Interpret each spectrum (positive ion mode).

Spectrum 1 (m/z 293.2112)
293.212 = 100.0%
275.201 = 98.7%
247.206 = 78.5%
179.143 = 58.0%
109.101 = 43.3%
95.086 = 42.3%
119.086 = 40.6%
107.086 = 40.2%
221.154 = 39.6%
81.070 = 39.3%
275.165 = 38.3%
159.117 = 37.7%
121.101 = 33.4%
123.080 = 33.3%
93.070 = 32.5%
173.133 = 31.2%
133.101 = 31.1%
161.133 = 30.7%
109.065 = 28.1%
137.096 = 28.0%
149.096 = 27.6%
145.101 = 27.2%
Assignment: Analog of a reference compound (CC1=C(CCC(C)CC(=O)O)C2(C)CCCC(C)(C)C2C(=O)C1); mass difference -28.0313, -C2H4. 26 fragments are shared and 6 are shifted. So [M+H]+ of C18H28O3. The scaffold is a hypothesis. Observed at 8.8 min.
Assigned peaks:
  m/z 293.212 C18H29O3+ precursor
  m/z 275.201 C18H27O2+
  m/z 247.206 C17H27O+
  m/z 221.154 C14H21O2+
  m/z 179.143 C12H19O+
  m/z 173.133 C13H17+
  m/z 161.133 C12H17+
  m/z 159.117 C12H15+
  m/z 149.096 C10H13O+
  m/z 145.101 C11H13+
  m/z 137.096 C9H13O+
  m/z 133.101 C10H13+
  m/z 123.080 C8H11O+
  m/z 121.101 C9H13+
  m/z 119.086 C9H11+
  m/z 109.101 C8H13+
  m/z 109.065 C7H9O+
  m/z 107.086 C8H11+
  m/z 95.086 C7H11+
  m/z 93.070 C7H9+
  m/z 81.070 C6H9+

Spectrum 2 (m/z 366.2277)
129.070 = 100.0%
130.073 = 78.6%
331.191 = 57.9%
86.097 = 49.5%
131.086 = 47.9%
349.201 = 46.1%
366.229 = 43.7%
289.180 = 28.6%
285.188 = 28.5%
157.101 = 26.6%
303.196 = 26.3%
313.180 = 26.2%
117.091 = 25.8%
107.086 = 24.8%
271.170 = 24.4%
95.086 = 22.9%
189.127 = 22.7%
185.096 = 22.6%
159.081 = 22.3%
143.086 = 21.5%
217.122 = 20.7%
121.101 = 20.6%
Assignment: Composition C20H32NO5+; not identified further. Confidence 1.00. Observed at 8.8 min.
Assigned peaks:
  m/z 366.229 C20H32NO5+ precursor
  m/z 349.201 C20H29O5+
  m/z 331.191 C20H27O4+
  m/z 313.180 C20H25O3+
  m/z 303.196 C19H27O3+
  m/z 289.180 C18H25O3+
  m/z 271.170 C18H23O2+
  m/z 217.122 C14H17O2+
  m/z 189.127 C13H17O+
  m/z 185.096 C13H13O+
  m/z 159.081 C11H11O+
  m/z 157.101 C12H13+
  m/z 143.086 C11H11+
  m/z 131.086 C10H11+
  m/z 129.070 C10H9+
  m/z 121.101 C9H13+
  m/z 117.091 C6H13O2+
  m/z 107.086 C8H11+
  m/z 95.086 C7H11+

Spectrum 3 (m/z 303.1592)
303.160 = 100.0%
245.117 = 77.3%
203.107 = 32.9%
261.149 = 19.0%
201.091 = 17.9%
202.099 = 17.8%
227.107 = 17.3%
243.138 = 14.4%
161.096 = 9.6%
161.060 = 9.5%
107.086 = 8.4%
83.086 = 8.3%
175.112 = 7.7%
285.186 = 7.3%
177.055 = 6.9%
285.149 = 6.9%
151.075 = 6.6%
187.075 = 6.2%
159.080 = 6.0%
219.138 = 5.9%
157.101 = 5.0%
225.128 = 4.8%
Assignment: Composition C18H23O4+; not identified further. Confidence 1.00. Observed at 8.9 min.
Assigned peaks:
  m/z 303.160 C18H23O4+ precursor
  m/z 285.149 C18H21O3+
  m/z 261.149 C16H21O3+
  m/z 245.117 C15H17O3+
  m/z 243.138 C16H19O2+
  m/z 227.107 C15H15O2+
  m/z 225.128 C16H17O+
  m/z 219.138 C14H19O2+
  m/z 203.107 C13H15O2+
  m/z 202.099 C13H14O2+•
  m/z 201.091 C13H13O2+
  m/z 187.075 C12H11O2+
  m/z 177.055 C10H9O3+
  m/z 175.112 C12H15O+
  m/z 161.096 C11H13O+
  m/z 161.060 C10H9O2+
  m/z 159.080 C11H11O+
  m/z 157.101 C12H13+
  m/z 151.075 C9H11O2+
  m/z 107.086 C8H11+
  m/z 83.086 C6H11+

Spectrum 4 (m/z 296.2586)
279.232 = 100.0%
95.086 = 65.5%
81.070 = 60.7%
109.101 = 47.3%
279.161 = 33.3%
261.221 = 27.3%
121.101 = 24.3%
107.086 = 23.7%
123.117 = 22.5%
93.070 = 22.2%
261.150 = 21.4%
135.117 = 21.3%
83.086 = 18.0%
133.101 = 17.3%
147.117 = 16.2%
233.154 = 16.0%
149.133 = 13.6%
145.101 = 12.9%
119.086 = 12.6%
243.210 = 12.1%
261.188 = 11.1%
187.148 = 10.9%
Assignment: Composition C18H34NO2+; not identified further. Confidence 1.00. Observed at 8.9 min.
Assigned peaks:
  m/z 279.232 C18H31O2+
  m/z 261.221 C18H29O+
  m/z 243.210 C18H27+
  m/z 149.133 C11H17+
  m/z 147.117 C11H15+
  m/z 145.101 C11H13+
  m/z 135.117 C10H15+
  m/z 133.101 C10H13+
  m/z 123.117 C9H15+
  m/z 121.101 C9H13+
  m/z 119.086 C9H11+
  m/z 109.101 C8H13+
  m/z 107.086 C8H11+
  m/z 95.086 C7H11+
  m/z 93.070 C7H9+
  m/z 83.086 C6H11+
  m/z 81.070 C6H9+

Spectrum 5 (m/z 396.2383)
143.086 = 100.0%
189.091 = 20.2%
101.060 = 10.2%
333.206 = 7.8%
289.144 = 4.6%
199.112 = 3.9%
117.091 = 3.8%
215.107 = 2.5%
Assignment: Composition C21H34NO6+; not identified further. Confidence 0.98. Observed at 8.9 min.
Assigned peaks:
  m/z 333.206 C20H29O4+
  m/z 189.091 C12H13O2+
  m/z 143.086 C11H11+
  m/z 101.060 C5H9O2+

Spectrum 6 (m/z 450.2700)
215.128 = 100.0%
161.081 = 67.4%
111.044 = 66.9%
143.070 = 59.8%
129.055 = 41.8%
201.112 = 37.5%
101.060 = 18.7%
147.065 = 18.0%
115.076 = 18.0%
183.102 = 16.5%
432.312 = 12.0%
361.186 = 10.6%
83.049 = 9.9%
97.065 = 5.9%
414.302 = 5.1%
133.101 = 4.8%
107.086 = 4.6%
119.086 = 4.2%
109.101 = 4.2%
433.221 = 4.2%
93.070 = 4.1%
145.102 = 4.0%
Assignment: Ion C21H40NO9+, likely [M+NH4]+ of C21H36O9; structure open. Confidence 0.97. Observed at 8.9 min.
Assigned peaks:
  m/z 361.186 C17H29O8+
  m/z 215.128 C11H19O4+
  m/z 201.112 C10H17O4+
  m/z 183.102 C10H15O3+
  m/z 161.081 C7H13O4+
  m/z 147.065 C6H11O4+
  m/z 145.102 C11H13+
  m/z 143.070 C7H11O3+
  m/z 133.101 C10H13+
  m/z 129.055 C6H9O3+
  m/z 119.086 C9H11+
  m/z 115.076 C6H11O2+
  m/z 111.044 C6H7O2+
  m/z 109.101 C8H13+
  m/z 107.086 C8H11+
  m/z 101.060 C5H9O2+
  m/z 97.065 C6H9O+
  m/z 93.070 C7H9+
  m/z 83.049 C5H7O+

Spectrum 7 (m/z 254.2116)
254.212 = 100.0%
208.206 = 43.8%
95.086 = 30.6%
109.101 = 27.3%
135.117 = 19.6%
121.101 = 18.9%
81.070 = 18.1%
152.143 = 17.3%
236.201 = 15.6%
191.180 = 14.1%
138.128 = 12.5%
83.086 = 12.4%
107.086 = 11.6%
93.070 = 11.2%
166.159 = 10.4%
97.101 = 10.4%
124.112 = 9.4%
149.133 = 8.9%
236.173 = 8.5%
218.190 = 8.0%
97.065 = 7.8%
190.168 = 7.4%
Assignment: Composition C15H28NO2+; not identified further. Confidence 0.99. Observed at 8.9 min.
Assigned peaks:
  m/z 254.212 C15H28NO2+ precursor
  m/z 236.201 C15H26NO+
  m/z 218.190 C15H24N+
  m/z 208.206 C14H26N+
  m/z 191.180 C14H23+
  m/z 166.159 C11H20N+
  m/z 152.143 C10H18N+
  m/z 149.133 C11H17+
  m/z 138.128 C9H16N+
  m/z 135.117 C10H15+
  m/z 124.112 C8H14N+
  m/z 121.101 C9H13+
  m/z 109.101 C8H13+
  m/z 107.086 C8H11+
  m/z 97.101 C7H13+
  m/z 97.065 C6H9O+
  m/z 95.086 C7H11+
  m/z 93.070 C7H9+
  m/z 83.086 C6H11+
  m/z 81.070 C6H9+

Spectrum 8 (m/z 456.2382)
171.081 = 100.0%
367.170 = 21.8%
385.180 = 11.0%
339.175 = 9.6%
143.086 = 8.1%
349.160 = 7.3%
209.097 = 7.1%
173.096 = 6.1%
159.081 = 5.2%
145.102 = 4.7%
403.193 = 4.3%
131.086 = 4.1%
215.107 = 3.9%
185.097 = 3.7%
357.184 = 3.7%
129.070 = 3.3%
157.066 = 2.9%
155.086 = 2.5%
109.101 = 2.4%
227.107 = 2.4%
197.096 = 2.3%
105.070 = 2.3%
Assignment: Ion C26H34NO6+, likely [M+NH4]+ of C26H30O6; structure open. Confidence 0.90. Observed at 9.0 min.
Assigned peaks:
  m/z 385.180 C26H25O3+
  m/z 367.170 C26H23O2+
  m/z 339.175 C25H23O+
  m/z 209.097 C15H13O+
  m/z 173.096 C12H13O+
  m/z 171.081 C12H11O+
  m/z 159.081 C11H11O+
  m/z 145.102 C11H13+
  m/z 143.086 C11H11+
  m/z 131.086 C10H11+

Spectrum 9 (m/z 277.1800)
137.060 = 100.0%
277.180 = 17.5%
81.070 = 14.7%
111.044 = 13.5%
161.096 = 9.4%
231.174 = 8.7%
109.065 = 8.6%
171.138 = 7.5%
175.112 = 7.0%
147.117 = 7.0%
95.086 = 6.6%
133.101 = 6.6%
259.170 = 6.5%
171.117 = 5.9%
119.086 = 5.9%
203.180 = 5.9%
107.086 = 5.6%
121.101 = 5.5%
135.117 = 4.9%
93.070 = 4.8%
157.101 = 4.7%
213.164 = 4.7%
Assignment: Composition C17H25O3+; not identified further. Confidence 1.00. Observed at 9.0 min.
Assigned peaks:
  m/z 277.180 C17H25O3+ precursor
  m/z 259.170 C17H23O2+
  m/z 231.174 C16H23O+
  m/z 213.164 C16H21+
  m/z 203.180 C15H23+
  m/z 175.112 C12H15O+
  m/z 171.138 C10H19O2+
  m/z 171.117 C13H15+
  m/z 161.096 C11H13O+
  m/z 157.101 C12H13+
  m/z 147.117 C11H15+
  m/z 137.060 C8H9O2+
  m/z 135.117 C10H15+
  m/z 133.101 C10H13+
  m/z 121.101 C9H13+
  m/z 119.086 C9H11+
  m/z 111.044 C6H7O2+
  m/z 109.065 C7H9O+
  m/z 107.086 C8H11+
  m/z 95.086 C7H11+
  m/z 93.070 C7H9+
  m/z 81.070 C6H9+

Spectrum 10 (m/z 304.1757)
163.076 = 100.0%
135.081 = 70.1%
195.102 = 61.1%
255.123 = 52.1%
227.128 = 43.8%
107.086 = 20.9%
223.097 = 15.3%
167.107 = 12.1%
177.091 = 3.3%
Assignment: Composition C14H26NO6+; not identified further. Confidence 1.00. Observed at 9.0 min.
Assigned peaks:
  m/z 255.123 C13H19O5+
  m/z 227.128 C12H19O4+
  m/z 223.097 C12H15O4+
  m/z 195.102 C11H15O3+
  m/z 167.107 C10H15O2+
  m/z 163.076 C10H11O2+
  m/z 135.081 C9H11O+
  m/z 107.086 C8H11+

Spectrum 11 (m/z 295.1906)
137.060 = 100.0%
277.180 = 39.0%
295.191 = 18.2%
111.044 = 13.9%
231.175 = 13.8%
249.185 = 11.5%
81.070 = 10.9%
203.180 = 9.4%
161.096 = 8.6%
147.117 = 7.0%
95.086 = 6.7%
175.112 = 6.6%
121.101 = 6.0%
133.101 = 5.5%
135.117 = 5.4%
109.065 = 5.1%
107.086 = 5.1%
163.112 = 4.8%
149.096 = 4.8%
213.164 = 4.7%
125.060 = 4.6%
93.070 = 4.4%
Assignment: Composition C17H27O4+; not identified further. Confidence 0.99. Observed at 9.0 min.
Assigned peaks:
  m/z 295.191 C17H27O4+ precursor
  m/z 277.180 C17H25O3+
  m/z 249.185 C16H25O2+
  m/z 231.175 C16H23O+
  m/z 213.164 C16H21+
  m/z 203.180 C15H23+
  m/z 175.112 C12H15O+
  m/z 163.112 C11H15O+
  m/z 161.096 C11H13O+
  m/z 149.096 C10H13O+
  m/z 147.117 C11H15+
  m/z 137.060 C8H9O2+
  m/z 135.117 C10H15+
  m/z 133.101 C10H13+
  m/z 125.060 C7H9O2+
  m/z 121.101 C9H13+
  m/z 111.044 C6H7O2+
  m/z 109.065 C7H9O+
  m/z 107.086 C8H11+
  m/z 95.086 C7H11+
  m/z 93.070 C7H9+
  m/z 81.070 C6H9+

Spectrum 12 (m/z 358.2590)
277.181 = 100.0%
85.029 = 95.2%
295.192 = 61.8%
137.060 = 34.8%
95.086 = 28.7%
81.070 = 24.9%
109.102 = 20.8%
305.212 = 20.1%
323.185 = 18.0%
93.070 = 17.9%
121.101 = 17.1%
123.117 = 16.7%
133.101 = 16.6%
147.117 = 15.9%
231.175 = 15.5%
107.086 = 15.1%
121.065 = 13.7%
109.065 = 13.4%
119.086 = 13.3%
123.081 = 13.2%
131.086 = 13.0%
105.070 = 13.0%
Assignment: Ion C19H36NO5+, likely [M+NH4]+ of C19H32O5; structure open. Confidence 0.90. Observed at 9.0 min.
Assigned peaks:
  m/z 305.212 C19H29O3+
  m/z 295.192 C17H27O4+
  m/z 277.181 C17H25O3+
  m/z 231.175 C16H23O+
  m/z 147.117 C11H15+
  m/z 137.060 C8H9O2+
  m/z 133.101 C10H13+
  m/z 131.086 C10H11+
  m/z 123.117 C9H15+
  m/z 123.081 C8H11O+
  m/z 121.101 C9H13+
  m/z 121.065 C8H9O+
  m/z 119.086 C9H11+
  m/z 109.102 C8H13+
  m/z 109.065 C7H9O+
  m/z 107.086 C8H11+
  m/z 105.070 C8H9+
  m/z 95.086 C7H11+
  m/z 93.070 C7H9+
  m/z 85.029 C4H5O2+
  m/z 81.070 C6H9+

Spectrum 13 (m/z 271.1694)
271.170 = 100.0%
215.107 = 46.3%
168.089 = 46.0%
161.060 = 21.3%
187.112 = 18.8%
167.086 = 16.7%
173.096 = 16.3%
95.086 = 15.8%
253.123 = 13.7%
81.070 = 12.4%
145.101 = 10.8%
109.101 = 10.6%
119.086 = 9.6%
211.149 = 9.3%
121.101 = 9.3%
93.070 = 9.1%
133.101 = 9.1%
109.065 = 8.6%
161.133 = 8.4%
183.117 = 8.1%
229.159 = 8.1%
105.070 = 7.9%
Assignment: Composition C18H23O2+; not identified further. Confidence 0.98. Observed at 9.0 min.
Assigned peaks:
  m/z 271.170 C18H23O2+ precursor
  m/z 229.159 C16H21O+
  m/z 215.107 C14H15O2+
  m/z 211.149 C16H19+
  m/z 187.112 C13H15O+
  m/z 183.117 C14H15+
  m/z 173.096 C12H13O+
  m/z 167.086 C13H11+
  m/z 161.133 C12H17+
  m/z 161.060 C10H9O2+
  m/z 145.101 C11H13+
  m/z 133.101 C10H13+
  m/z 121.101 C9H13+
  m/z 119.086 C9H11+
  m/z 109.101 C8H13+
  m/z 109.065 C7H9O+
  m/z 105.070 C8H9+
  m/z 95.086 C7H11+
  m/z 93.070 C7H9+
  m/z 81.070 C6H9+

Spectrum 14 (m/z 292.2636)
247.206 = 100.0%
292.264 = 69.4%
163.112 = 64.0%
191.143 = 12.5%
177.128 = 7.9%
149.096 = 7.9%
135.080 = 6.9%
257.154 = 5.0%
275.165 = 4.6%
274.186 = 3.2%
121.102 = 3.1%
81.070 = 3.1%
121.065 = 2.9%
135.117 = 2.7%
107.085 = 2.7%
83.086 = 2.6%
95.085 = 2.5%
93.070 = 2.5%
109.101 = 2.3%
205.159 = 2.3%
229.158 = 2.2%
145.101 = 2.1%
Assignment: Composition C19H34NO+; not identified further. Likely class: Benzene and substituted derivatives. Confidence 1.00. Observed at 9.0 min.
Assigned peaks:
  m/z 292.264 C19H34NO+ precursor
  m/z 247.206 C17H27O+
  m/z 191.143 C13H19O+
  m/z 177.128 C12H17O+
  m/z 163.112 C11H15O+
  m/z 149.096 C10H13O+
  m/z 135.080 C9H11O+

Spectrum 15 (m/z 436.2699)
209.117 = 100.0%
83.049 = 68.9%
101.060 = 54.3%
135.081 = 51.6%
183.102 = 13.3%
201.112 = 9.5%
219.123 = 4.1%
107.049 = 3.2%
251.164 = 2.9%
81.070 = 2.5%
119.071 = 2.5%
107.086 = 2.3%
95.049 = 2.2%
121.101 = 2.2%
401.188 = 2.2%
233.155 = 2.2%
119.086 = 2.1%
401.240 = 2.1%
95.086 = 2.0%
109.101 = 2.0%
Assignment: Ion C24H38NO6+, likely [M+NH4]+ of C24H34O6; structure open. Confidence 0.99. Observed at 9.0 min.
Candidates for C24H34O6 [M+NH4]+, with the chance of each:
  CC(C)OCC(O)COc1ccc(C(C)(C)c2ccc(OCC(O)CO)cc2)cc1 (0.47)
  not listed (0.53)
Assigned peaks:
  m/z 219.123 C10H19O5+
  m/z 209.117 C12H17O3+
  m/z 201.112 C10H17O4+
  m/z 183.102 C10H15O3+
  m/z 135.081 C9H11O+
  m/z 101.060 C5H9O2+
  m/z 83.049 C5H7O+

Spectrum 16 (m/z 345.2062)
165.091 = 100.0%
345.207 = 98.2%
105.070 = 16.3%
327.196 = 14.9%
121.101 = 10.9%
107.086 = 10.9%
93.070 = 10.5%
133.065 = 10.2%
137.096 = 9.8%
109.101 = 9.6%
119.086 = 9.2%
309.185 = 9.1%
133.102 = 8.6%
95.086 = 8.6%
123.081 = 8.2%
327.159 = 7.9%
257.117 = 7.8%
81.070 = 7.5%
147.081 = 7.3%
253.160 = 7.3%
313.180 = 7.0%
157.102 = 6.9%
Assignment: Composition C21H29O4+; not identified further. Confidence 1.00. Observed at 9.0 min.
Assigned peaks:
  m/z 345.207 C21H29O4+ precursor
  m/z 327.196 C21H27O3+
  m/z 313.180 C20H25O3+
  m/z 309.185 C21H25O2+
  m/z 257.117 C16H17O3+
  m/z 253.160 C18H21O+
  m/z 165.091 C10H13O2+
  m/z 157.102 C12H13+
  m/z 147.081 C10H11O+
  m/z 137.096 C9H13O+
  m/z 133.102 C10H13+
  m/z 133.065 C9H9O+
  m/z 123.081 C8H11O+
  m/z 121.101 C9H13+
  m/z 119.086 C9H11+
  m/z 109.101 C8H13+
  m/z 107.086 C8H11+
  m/z 105.070 C8H9+
  m/z 95.086 C7H11+
  m/z 93.070 C7H9+
  m/z 81.070 C6H9+

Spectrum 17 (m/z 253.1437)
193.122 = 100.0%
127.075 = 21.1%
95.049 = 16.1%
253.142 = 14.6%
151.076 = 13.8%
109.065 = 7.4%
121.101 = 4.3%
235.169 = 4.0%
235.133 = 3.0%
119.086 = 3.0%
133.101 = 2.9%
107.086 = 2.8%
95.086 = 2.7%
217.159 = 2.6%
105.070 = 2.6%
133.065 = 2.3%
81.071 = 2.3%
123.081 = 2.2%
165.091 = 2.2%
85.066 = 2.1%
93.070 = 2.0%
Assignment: Ion C14H21O4+, likely [M+H]+ of C14H20O4; structure open. Confidence 0.72. Observed at 9.0 min.
Assigned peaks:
  m/z 253.142 C14H21O4+ precursor
  m/z 193.122 C12H17O2+
  m/z 151.076 C9H11O2+
  m/z 127.075 C7H11O2+
  m/z 121.101 C9H13+
  m/z 109.065 C7H9O+
  m/z 95.049 C6H7O+

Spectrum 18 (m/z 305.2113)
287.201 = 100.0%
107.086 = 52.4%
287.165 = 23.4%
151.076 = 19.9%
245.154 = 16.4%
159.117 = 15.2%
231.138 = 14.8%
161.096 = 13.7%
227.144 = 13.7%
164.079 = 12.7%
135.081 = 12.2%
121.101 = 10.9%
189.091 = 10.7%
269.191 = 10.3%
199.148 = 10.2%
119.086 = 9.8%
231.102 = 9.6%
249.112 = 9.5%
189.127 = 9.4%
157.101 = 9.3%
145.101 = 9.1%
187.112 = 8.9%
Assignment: Composition C19H29O3+; not identified further. Confidence 1.00. May be an in-source fragment of scan 12. Observed at 9.0 min.
Assigned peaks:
  m/z 287.201 C19H27O2+
  m/z 269.191 C19H25O+
  m/z 245.154 C16H21O2+
  m/z 231.138 C15H19O2+
  m/z 227.144 C16H19O+
  m/z 199.148 C15H19+
  m/z 189.127 C13H17O+
  m/z 189.091 C12H13O2+
  m/z 187.112 C13H15O+
  m/z 161.096 C11H13O+
  m/z 159.117 C12H15+
  m/z 157.101 C12H13+
  m/z 151.076 C9H11O2+
  m/z 145.101 C11H13+
  m/z 135.081 C9H11O+
  m/z 121.101 C9H13+
  m/z 119.086 C9H11+
  m/z 107.086 C8H11+

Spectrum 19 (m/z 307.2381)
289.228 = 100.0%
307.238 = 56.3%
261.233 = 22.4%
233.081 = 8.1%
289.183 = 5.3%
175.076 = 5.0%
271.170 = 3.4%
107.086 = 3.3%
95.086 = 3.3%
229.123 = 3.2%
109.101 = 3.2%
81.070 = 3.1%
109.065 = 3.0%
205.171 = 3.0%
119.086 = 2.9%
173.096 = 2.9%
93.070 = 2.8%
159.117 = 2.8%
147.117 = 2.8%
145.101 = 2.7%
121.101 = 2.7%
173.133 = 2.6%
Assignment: Ion C18H31N2O2+, likely [M+H]+ of C18H30N2O2; structure open. Confidence 0.72. Observed at 9.1 min.
Assigned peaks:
  m/z 307.238 C18H31N2O2+ precursor
  m/z 289.228 C18H29N2O+
  m/z 261.233 C17H29N2+

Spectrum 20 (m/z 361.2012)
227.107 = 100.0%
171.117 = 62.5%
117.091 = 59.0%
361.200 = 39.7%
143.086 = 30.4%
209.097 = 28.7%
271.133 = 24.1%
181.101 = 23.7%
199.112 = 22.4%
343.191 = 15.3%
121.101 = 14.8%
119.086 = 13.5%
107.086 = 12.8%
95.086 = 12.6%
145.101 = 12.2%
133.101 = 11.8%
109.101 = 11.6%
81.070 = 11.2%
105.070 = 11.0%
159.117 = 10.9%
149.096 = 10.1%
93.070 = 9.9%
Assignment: Composition C21H29O5+; not identified further. Confidence 1.00. Observed at 9.1 min.
Assigned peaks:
  m/z 361.200 C21H29O5+ precursor
  m/z 343.191 C21H27O4+
  m/z 271.133 C17H19O3+
  m/z 227.107 C15H15O2+
  m/z 199.112 C14H15O+
  m/z 181.101 C14H13+
  m/z 171.117 C13H15+
  m/z 159.117 C12H15+
  m/z 149.096 C10H13O+
  m/z 145.101 C11H13+
  m/z 143.086 C11H11+
  m/z 133.101 C10H13+
  m/z 121.101 C9H13+
  m/z 119.086 C9H11+
  m/z 117.091 C6H13O2+
  m/z 109.101 C8H13+
  m/z 107.086 C8H11+
  m/z 105.070 C8H9+
  m/z 95.086 C7H11+
  m/z 93.070 C7H9+
  m/z 81.070 C6H9+

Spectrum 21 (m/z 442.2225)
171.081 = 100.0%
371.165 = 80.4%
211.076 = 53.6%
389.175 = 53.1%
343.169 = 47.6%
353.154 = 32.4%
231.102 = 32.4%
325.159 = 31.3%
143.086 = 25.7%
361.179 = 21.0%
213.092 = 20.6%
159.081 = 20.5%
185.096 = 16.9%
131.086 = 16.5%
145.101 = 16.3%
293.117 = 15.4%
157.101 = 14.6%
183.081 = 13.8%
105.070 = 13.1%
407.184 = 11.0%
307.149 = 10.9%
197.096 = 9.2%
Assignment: Composition C25H32NO6+; not identified further. Confidence 0.98. Observed at 9.1 min.
Assigned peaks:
  m/z 389.175 C25H25O4+
  m/z 371.165 C25H23O3+
  m/z 361.179 C24H25O3+
  m/z 353.154 C25H21O2+
  m/z 343.169 C24H23O2+
  m/z 325.159 C24H21O+
  m/z 307.149 C24H19+
  m/z 293.117 C19H17O3+
  m/z 231.102 C14H15O3+
  m/z 213.092 C14H13O2+
  m/z 211.076 C14H11O2+
  m/z 197.096 C14H13O+
  m/z 185.096 C13H13O+
  m/z 183.081 C13H11O+
  m/z 171.081 C12H11O+
  m/z 159.081 C11H11O+
  m/z 157.101 C12H13+
  m/z 145.101 C11H13+
  m/z 143.086 C11H11+
  m/z 131.086 C10H11+
  m/z 105.070 C8H9+

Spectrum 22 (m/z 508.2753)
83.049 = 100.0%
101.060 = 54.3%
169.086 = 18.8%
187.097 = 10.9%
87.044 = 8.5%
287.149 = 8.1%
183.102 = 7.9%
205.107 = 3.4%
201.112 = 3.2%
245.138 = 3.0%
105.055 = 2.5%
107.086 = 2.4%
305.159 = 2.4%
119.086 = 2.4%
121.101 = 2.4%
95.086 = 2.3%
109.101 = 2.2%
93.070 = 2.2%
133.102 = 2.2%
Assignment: Ion C23H42NO11+, likely [M+NH4]+ of C23H38O11; structure open. Confidence 0.99. Observed at 9.1 min.
Assigned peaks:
  m/z 287.149 C14H23O6+
  m/z 187.097 C9H15O4+
  m/z 183.102 C10H15O3+
  m/z 169.086 C9H13O3+
  m/z 101.060 C5H9O2+
  m/z 87.044 C4H7O2+
  m/z 83.049 C5H7O+

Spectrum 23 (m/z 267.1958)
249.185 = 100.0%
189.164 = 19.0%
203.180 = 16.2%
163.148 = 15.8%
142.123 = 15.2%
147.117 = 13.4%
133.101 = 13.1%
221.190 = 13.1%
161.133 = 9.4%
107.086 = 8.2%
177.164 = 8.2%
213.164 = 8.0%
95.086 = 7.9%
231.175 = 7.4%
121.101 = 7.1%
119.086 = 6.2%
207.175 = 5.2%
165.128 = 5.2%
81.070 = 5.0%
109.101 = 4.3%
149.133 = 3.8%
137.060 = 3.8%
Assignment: Ion C16H27O3+, likely [M+H]+ of C16H26O3; structure open. Confidence 0.96. Observed at 9.1 min.
Assigned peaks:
  m/z 249.185 C16H25O2+
  m/z 231.175 C16H23O+
  m/z 221.190 C15H25O+
  m/z 213.164 C16H21+
  m/z 207.175 C14H23O+
  m/z 203.180 C15H23+
  m/z 189.164 C14H21+
  m/z 177.164 C13H21+
  m/z 165.128 C11H17O+
  m/z 163.148 C12H19+
  m/z 161.133 C12H17+
  m/z 147.117 C11H15+
  m/z 133.101 C10H13+
  m/z 121.101 C9H13+
  m/z 119.086 C9H11+
  m/z 109.101 C8H13+
  m/z 107.086 C8H11+
  m/z 95.086 C7H11+
  m/z 81.070 C6H9+

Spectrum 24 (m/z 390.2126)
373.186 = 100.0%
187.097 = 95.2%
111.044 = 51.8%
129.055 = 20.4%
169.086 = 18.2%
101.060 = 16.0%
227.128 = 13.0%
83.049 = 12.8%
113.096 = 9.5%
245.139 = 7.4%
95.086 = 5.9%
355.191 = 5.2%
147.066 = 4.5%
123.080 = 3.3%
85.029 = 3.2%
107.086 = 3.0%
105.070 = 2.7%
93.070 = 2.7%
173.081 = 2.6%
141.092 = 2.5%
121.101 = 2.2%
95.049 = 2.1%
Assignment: Composition C18H32NO8+; not identified further. Confidence 1.00. Observed at 9.1 min.
Assigned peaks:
  m/z 373.186 C18H29O8+
  m/z 245.139 C12H21O5+
  m/z 227.128 C12H19O4+
  m/z 187.097 C9H15O4+
  m/z 169.086 C9H13O3+
  m/z 147.066 C6H11O4+
  m/z 129.055 C6H9O3+
  m/z 113.096 C7H13O+
  m/z 111.044 C6H7O2+
  m/z 101.060 C5H9O2+
  m/z 95.086 C7H11+
  m/z 83.049 C5H7O+

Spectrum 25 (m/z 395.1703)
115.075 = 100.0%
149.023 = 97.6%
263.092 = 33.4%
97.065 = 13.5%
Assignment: Ion C20H27O8+, likely [M+H]+ of C20H26O8; structure open. Confidence 0.93. Observed at 9.2 min.
Candidates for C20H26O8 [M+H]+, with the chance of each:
  6-[2-(5-carboxypentoxycarbonyl)benzoyl]oxyhexanoic acid, O=C(O)CCCCCOC(=O)c1ccccc1C(=O)OCCCCCC(=O)O (0.11)
  CC1(C)OCC(COC(=O)c2ccccc2C(=O)OCC2COC(C)(C)O2)O1 (0.08)
  not listed (0.81)
Assigned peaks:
  m/z 263.092 C14H15O5+
  m/z 149.023 C8H5O3+
  m/z 115.075 C6H11O2+
  m/z 97.065 C6H9O+

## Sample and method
Source given for the study: environmental samples
Mass spectrometer: Q Exactive
Study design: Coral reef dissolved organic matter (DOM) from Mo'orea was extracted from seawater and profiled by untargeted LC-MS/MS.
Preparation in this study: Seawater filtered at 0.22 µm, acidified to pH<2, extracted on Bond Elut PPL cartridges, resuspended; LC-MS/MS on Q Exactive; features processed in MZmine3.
Setting: coral reef, Mo'orea
Method: Q Exactive LC-MS/MS, PPL extract
Material: seawater DOM (PPL extract)
Dataset: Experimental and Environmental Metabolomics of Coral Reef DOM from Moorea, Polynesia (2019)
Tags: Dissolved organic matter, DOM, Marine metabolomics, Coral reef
